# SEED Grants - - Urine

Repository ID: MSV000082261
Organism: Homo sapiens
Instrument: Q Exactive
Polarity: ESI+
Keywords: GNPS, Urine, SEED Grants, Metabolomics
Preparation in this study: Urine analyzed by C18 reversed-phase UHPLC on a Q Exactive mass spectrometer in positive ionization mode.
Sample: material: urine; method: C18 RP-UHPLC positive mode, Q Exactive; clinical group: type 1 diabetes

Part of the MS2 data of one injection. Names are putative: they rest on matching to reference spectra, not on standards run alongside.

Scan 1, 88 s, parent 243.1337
>30%:
130.0499 [C5H8NO3+] 85.0285 [C4H5O2+]
10-30%:
147.0764 [C5H11N2O3+] 84.0445 [C4H6NO+] 69.0702 [C5H9+] 129.0658 [C5H9N2O2+] 114.0914 [C6H12NO+] 243.1338 [C11H19N2O4+ precursor] 226.1075 [C11H16NO4+]
<10%:
185.0808 [C9H13O4+] 101.0709 [C4H9N2O+] 97.0648 [C6H9O+] 83.0605 [C4H7N2+] 83.0493 198.1123 131.0534
-> Ion C11H19N2O4+, likely [M+H]+ of C11H18N2O4; structure open. Class: Carboxylic acids and derivatives. Estimated probability 0.73.

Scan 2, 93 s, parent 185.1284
>30%:
126.0913 [C7H12NO+]
10-30%:
125.1073 [C7H13N2+] 185.1284 [C9H17N2O2+ precursor] 143.1180 [C7H15N2O+]
<10%:
98.0600 [C5H8NO+] 100.0757 [C5H10NO+] 85.0284 149.0710 127.0949 125.0964 70.0653 126.0551 83.0856 114.0548 167.0818 138.0916 84.9598
-> Composition C9H17N2O2+; not identified further. Estimated probability 1.00.

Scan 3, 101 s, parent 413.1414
>30%:
136.0617 [C5H6N5+ protonated adenine] 162.0410 [C6H4N5O+] 281.0986 [C10H13N6O4+ from *n1cnc2c(NC(=O)NC(C(=O)O)C(C)O)ncnc21]
10-30%:
120.0655 [C4H10NO3+ from *NC(C(=O)O)C(C)O]
<10%:
282.1014 163.0446 137.0652 74.0602 [C3H8NO+]
-> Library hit: N6-Threonylcarbamoyladenosine; C15H20N6O8; [M+H]+; OC1C(CO)OC(n2cnc3c(NC(=O)NC(C(=O)O)C(C)O)ncnc32)C1O. (Purine nucleosides)

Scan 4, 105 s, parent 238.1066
>30%:
91.0542 [C7H7+] 102.0548 [C4H8NO2+] 120.0655 [C4H10NO3+] 74.0603 [C3H8NO+] 220.0968 [C12H14NO3+] 177.9668
10-30%:
173.0631 210.0045 192.1018 [C11H14NO2+] 136.0758 174.0914 [C11H12NO+] 113.0420 120.0807 61.0401 238.1075 [C12H16NO4+ precursor] 121.0650 202.0859 [C12H12NO2+] 148.9883
-> [M+H]+ of C12H15NO4; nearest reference CC(O)C(NC(=O)Cc1ccccc1)C(=O)O, or a close isomer.

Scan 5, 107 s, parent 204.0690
>30%:
145.0317 [C6H9O2S+] 99.0262 [C5H7S+] 73.0108 [C3H5S+] 163.0026 60.0448 [C2H6NO+]
10-30%:
84.9597 130.0498 [C5H8NO3+] 162.0219 [C5H8NO3S+] 162.0583 [C6H12NO2S+] 84.0444 [C4H6NO+] 74.0061 [C2H4NS+] 135.0075 144.9922
<10%:
88.0392 [C3H6NO2+] 116.9972 98.9865 126.0549 [C6H8NO2+] 102.9701
-> Ion C8H14NO3S+, likely [M+H]+ of C8H13NO3S; structure open. Class: Carboxylic acids and derivatives. Estimated probability 0.97.
Ranked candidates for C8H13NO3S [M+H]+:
N-acetyl-S-allylcysteine, C=CCSCC(NC(C)=O)C(=O)O, p=0.48
something else, p=0.52

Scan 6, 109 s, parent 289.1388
>30%:
86.0964 [C5H12N+] 130.0498 [C5H8NO3+]
10-30%:
132.1018 [C6H14NO2+] 201.1232 [C9H17N2O3+] 88.0393 [C3H6NO2+] 70.0290 [C3H4NO+] 158.0448 [C6H8NO4+]
<10%:
243.1339 [C11H19N2O4+] 129.0657 [C5H9N2O2+] 147.0763 [C5H11N2O3+] 247.1285 [C10H19N2O5+] 225.1236 [C11H17N2O3+] 155.1178 [C8H15N2O+] 84.0444 [C4H6NO+] 114.0913 [C6H12NO+] 85.0284 [C4H5O2+] 226.1072 183.1127
-> Ion C12H21N2O6+, likely [M+H]+ of C12H20N2O6; structure open. Class: Carboxylic acids and derivatives. Estimated probability 0.99.

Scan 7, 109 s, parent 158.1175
>30%:
158.1175 [C8H16NO2+ precursor] 97.0648 [C6H9O+] 83.0492 [C5H7O+] 114.0662 135.0075 98.0600 [C5H8NO+]
10-30%:
112.0756 [C6H10NO+] 116.9970 69.0701 [C5H9+] 55.0547 [C4H7+] 116.0706 [C5H10NO2+] 99.0262 70.0654 [C4H8N+] 140.0705 125.0024 98.9864
<10%:
97.1011 [C7H13+] 112.1119 [C7H14N+]
-> Composition C8H16NO2+; not identified further. Estimated probability 0.94.

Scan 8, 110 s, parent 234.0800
>30%:
148.0790 [C6H14NOS+] 164.0374 [C5H10NO3S+] 146.0270 [C5H8NO2S+] 78.0373 [C2H8NS+] 71.0494 [C4H7O+] 114.0912 [C6H12NO+] 147.0108 [C5H7O3S+] 153.0907 [C9H13O2+] 61.0110 [C2H5S+] 61.0400
10-30%:
87.0077 [C3H3O3+] 234.0764 151.0748 [C9H11O2+] 114.0659 216.0681 [C9H14NO3S+] 153.0284 188.0718 84.0810 [C5H10N+]
-> Ion C9H16NO4S+, likely [M+H]+ of C9H15NO4S; structure open. Class: Fatty Acyls. Estimated probability 0.95.
Ranked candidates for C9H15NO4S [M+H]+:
CC(C)C(=O)NCCSC(=O)CC(=O)O, p=0.26
CCCC(=O)NCCSC(=O)CC(=O)O (in silico), p=0.03
something else, p=0.71

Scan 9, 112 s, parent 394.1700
>30%:
165.0910 [C10H13O2+] 59.0495 [C3H7O+] 137.0959 [C9H13O+] 141.0178 [C6H5O4+] 109.1010 [C8H13+]
10-30%:
183.1017 [C10H15O3+] 79.0543 [C6H7+] 130.0495 107.0491 [C7H7O+] 119.0855 [C9H11+]
<10%:
85.0283 [C4H5O2+] 113.0230 [C5H5O3+] 159.0288 [C6H7O5+] 61.0398 95.0856 [C7H11+] 341.1255 238.1376 201.1112
-> Ion C16H28NO10+, likely [M+NH4]+ of C16H24O10; structure open. Estimated probability 0.99.

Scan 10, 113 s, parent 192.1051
>30%:
69.0701 [C5H9+] 175.0786 [C8H15O2S+] 115.0753 [C6H11O2+]
10-30%:
97.0647 [C6H9O+] 61.0110 [C2H5S+] 73.0650 [C4H9O+]
<10%:
87.0263 [C4H7S+] 176.0819 129.0367 70.0734 116.0786
-> Composition C8H18NO2S+; not identified further. Estimated probability 1.00.

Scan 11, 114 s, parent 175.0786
>30%:
69.0701 [C5H9+]
10-30%:
61.0110 [C2H5S+] 73.0650 [C4H9O+] 97.0647 [C6H9O+] 115.0753 [C6H11O2+]
<10%:
87.0263 70.0734
-> Composition C8H15O2S+; not identified further. Estimated probability 0.94.

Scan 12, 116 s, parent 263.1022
>30%:
157.0760 [C10H9N2+] 175.0865 [C10H11N2O+]
10-30%:
221.0920 [C11H13N2O3+] 203.0812 [C11H11N2O2+] 158.0600 [C10H8NO+] 130.0650 [C9H8N+]
<10%:
245.0918 [C13H13N2O3+] 116.0705 [C5H10NO2+] 120.0807 [C8H10N+] 217.0972 [C12H13N2O2+] 158.0796 263.1024 [C13H15N2O4+ precursor] 199.0864 176.0898 132.0442
-> Composition C13H15N2O4+; not identified further. Class: Indoles and derivatives. Estimated probability 1.00.
